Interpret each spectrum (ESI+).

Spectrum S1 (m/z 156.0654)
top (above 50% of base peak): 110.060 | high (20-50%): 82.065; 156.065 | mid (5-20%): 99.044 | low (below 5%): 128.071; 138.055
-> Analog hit: ACPD | NC1(C(=O)O)CCC(C(=O)O)C1 | [M+H]+ | delta -18.0106 | -H2O. 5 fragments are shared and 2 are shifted. Ion formula C7H10NO3+. Suggests water lost: an anhydro form, or an in-source dehydration ion of the same compound. tR 273 s.
Peak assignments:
156.065 precursor
138.055 C7H8NO2+
128.071 C6H10NO2+
110.060 C6H8NO+
82.065 C5H8N+

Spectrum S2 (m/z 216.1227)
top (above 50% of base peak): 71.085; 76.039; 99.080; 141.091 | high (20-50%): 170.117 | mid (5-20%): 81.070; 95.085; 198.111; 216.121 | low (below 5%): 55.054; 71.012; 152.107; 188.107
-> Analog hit: 3-oxo-C8-homoserine lactone | CCCCCC(=O)CC(=O)NC1CCOC1=O | [M+H]+ | delta -26.0157 | -C2H2. (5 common, 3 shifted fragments) Formula C10H17NO4, [M+H]+. The scaffold is a hypothesis. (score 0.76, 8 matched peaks). tR 277 s.
Peak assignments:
216.121 precursor
198.111 C10H16NO3+
170.117 C9H16NO2+
141.091 C8H13O2+
99.080 C6H11O+
95.085 C7H11+
76.039 C2H6NO2+
71.085 C5H11+
71.012 C3H3O2+
55.054 C4H7+

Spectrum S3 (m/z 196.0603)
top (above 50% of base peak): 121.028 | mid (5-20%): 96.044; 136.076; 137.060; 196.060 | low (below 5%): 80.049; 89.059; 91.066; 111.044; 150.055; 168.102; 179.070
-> Ion C9H10NO4+, likely [M+H]+ of C9H9NO4; structure open. tR 110 s.
Ranked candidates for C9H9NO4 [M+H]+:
m-Hydroxyhippuric acid, O=C(O)CNC(=O)c1cccc(O)c1: 0.30
Salicyluric acid, O=C(O)CNC(=O)c1ccccc1O: 0.06
4-Hydroxyhippuric acid, O=C(O)CNC(=O)c1ccc(O)cc1: 0.04
something else: 0.60
Peak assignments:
196.060 precursor
137.060 C8H9O2+
121.028 C7H5O2+
96.044 C5H6NO+

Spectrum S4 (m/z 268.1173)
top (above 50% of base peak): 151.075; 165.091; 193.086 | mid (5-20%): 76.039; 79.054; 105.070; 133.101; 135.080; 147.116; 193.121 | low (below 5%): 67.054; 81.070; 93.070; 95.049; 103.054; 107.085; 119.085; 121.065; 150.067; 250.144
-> Ion formula C13H18NO5+; adduct and structure open. Likely class: Carboxylic acids and derivatives. tR 274 s.
Peak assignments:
193.121 C12H17O2+
193.086 C11H13O3+
165.091 C10H13O2+
151.075 C9H11O2+
147.116 C11H15+
135.080 C9H11O+
133.101 C10H13+
121.065 C8H9O+
119.085 C9H11+
105.070 C8H9+
79.054 C6H7+
76.039 C2H6NO2+

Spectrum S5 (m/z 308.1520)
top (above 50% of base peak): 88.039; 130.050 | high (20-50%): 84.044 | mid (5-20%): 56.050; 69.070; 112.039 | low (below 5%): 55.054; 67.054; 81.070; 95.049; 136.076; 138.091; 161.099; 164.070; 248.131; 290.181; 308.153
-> Level 4: C13H25NO5S | [M+H]+. tR 270 s.
Peak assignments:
308.153 precursor
248.131 C11H22NO3S+
164.070 C9H10NO2+
136.076 C8H10NO+
130.050 C5H8NO3+
112.039 C5H6NO2+
88.039 C3H6NO2+
84.044 C4H6NO+
69.070 C5H9+
56.050 C3H6N+

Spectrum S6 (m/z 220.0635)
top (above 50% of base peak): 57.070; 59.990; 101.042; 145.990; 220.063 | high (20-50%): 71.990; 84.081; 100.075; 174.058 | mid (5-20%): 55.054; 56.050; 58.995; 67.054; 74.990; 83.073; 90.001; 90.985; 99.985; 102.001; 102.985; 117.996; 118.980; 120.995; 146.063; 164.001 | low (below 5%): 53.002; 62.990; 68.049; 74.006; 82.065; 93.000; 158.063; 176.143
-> Ion C8H14NO4S+, likely [M+H]+ of C8H13NO4S; structure open. tR 265 s.
Peak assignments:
220.063 precursor
174.058 C7H12NO2S+
164.001 C4H6NO4S+
146.063 C6H12NOS+
145.990 C4H4NO3S+
120.995 C3H5O3S+
118.980 C3H3O3S+
117.996 C3H4NO2S+
102.985 C3H3O2S+
102.001 C3H4NOS+
101.042 C5H9S+
100.075 C5H10NO+
99.985 C3H2NOS+
90.985 C2H3O2S+
90.001 C2H4NOS+
84.081 C5H10N+
74.990 C2H3OS+
71.990 C2H2NS+
67.054 C5H7+
59.990 CH2NS+
58.995 C2H3S+
57.070 C4H9+
56.050 C3H6N+
55.054 C4H7+

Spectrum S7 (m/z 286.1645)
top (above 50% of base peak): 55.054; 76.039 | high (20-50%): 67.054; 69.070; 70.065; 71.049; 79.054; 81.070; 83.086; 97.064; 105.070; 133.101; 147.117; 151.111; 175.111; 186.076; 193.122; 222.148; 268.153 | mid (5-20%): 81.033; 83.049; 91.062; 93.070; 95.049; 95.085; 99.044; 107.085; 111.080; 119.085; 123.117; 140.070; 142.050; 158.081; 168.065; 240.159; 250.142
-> Ion C14H24NO5+, likely [M+H]+ of C14H23NO5; structure open. tR 286 s.
Peak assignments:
268.153 C14H22NO4+
240.159 C13H22NO3+
222.148 C13H20NO2+
193.122 C12H17O2+
186.076 C8H12NO4+
175.111 C12H15O+
168.065 C8H10NO3+
158.081 C7H12NO3+
151.111 C10H15O+
147.117 C11H15+
142.050 C6H8NO3+
140.070 C7H10NO2+
133.101 C10H13+
123.117 C9H15+
119.085 C9H11+
111.080 C7H11O+
107.085 C8H11+
105.070 C8H9+
99.044 C5H7O2+
97.064 C6H9O+
95.085 C7H11+
95.049 C6H7O+
93.070 C7H9+
83.086 C6H11+
83.049 C5H7O+
81.070 C6H9+
81.033 C5H5O+
79.054 C6H7+
76.039 C2H6NO2+
71.049 C4H7O+
70.065 C4H8N+
69.070 C5H9+
67.054 C5H7+
55.054 C4H7+

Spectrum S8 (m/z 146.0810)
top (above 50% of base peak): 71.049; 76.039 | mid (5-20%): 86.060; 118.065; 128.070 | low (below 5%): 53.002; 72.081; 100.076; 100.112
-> Ion formula C6H12NO3+; adduct and structure open. tR 99 s.
Peak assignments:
128.070 C6H10NO2+
86.060 C4H8NO+
76.039 C2H6NO2+
71.049 C4H7O+

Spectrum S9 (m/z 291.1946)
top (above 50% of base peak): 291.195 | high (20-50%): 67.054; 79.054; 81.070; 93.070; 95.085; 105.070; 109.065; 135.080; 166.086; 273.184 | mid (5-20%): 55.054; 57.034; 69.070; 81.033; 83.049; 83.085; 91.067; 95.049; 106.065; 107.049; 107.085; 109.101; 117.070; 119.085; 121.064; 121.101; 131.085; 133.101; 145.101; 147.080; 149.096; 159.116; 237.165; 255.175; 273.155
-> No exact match. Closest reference: FA 18:2;O3 ([M+H-2H2O]+ 293.2111), shifted by -2.0157 (-H2). 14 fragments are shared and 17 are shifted. That gives C18H27O3+. The link is tentative. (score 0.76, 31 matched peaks). tR 281 s.
Peak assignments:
291.195 precursor
273.184 C18H25O2+
159.116 C12H15+
149.096 C10H13O+
147.080 C10H11O+
145.101 C11H13+
135.080 C9H11O+
133.101 C10H13+
131.085 C10H11+
121.101 C9H13+
121.064 C8H9O+
119.085 C9H11+
117.070 C9H9+
109.101 C8H13+
109.065 C7H9O+
107.085 C8H11+
107.049 C7H7O+
105.070 C8H9+
95.085 C7H11+
95.049 C6H7O+
93.070 C7H9+
83.085 C6H11+
81.070 C6H9+
79.054 C6H7+
69.070 C5H9+
67.054 C5H7+
55.054 C4H7+

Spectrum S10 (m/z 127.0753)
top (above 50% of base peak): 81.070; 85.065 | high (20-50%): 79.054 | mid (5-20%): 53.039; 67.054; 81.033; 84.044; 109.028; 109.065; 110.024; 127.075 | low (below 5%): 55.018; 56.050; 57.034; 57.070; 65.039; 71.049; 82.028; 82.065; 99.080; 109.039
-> Ion formula C7H11O2+; adduct and structure open. tR 112 s.
Peak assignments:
127.075 precursor
109.065 C7H9O+
85.065 C5H9O+
81.070 C6H9+
81.033 C5H5O+
79.054 C6H7+
67.054 C5H7+
57.070 C4H9+
53.039 C4H5+

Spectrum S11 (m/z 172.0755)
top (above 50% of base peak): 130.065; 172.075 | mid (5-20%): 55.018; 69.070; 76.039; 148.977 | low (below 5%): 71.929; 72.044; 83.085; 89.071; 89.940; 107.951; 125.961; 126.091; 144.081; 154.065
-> Ion formula C11H10NO+; adduct and structure open. tR 262 s.
Peak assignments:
172.075 precursor
144.081 C10H10N+
130.065 C9H8N+
72.044 C3H6NO+
55.018 C3H3O+

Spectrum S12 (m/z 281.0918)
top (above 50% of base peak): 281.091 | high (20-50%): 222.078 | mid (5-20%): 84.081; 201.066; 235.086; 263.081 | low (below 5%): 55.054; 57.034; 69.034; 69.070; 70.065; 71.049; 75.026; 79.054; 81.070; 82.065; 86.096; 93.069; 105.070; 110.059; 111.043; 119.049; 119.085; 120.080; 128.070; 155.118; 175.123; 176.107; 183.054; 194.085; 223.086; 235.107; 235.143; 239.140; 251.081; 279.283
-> Ion C16H13N2O3+, likely [M+H]+ of C16H12N2O3; structure open. tR 223 s.
Peak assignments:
281.091 precursor
263.081 C16H11N2O2+
251.081 C15H11N2O2+
235.086 C15H11N2O+
223.086 C14H11N2O+
222.078 C14H10N2O+•
201.066 C11H9N2O2+
183.054 C11H7N2O+
119.049 C8H7O+
111.043 C6H7O2+
105.070 C8H9+
79.054 C6H7+
71.049 C4H7O+
57.034 C3H5O+
55.054 C4H7+

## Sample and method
Organism: Mus musculus
Instrument: Q Exactive
Material: feces
Extract: 70% methanol
Genotype: wild type
Dataset: BAAT knockout mouse metabolome
Accession: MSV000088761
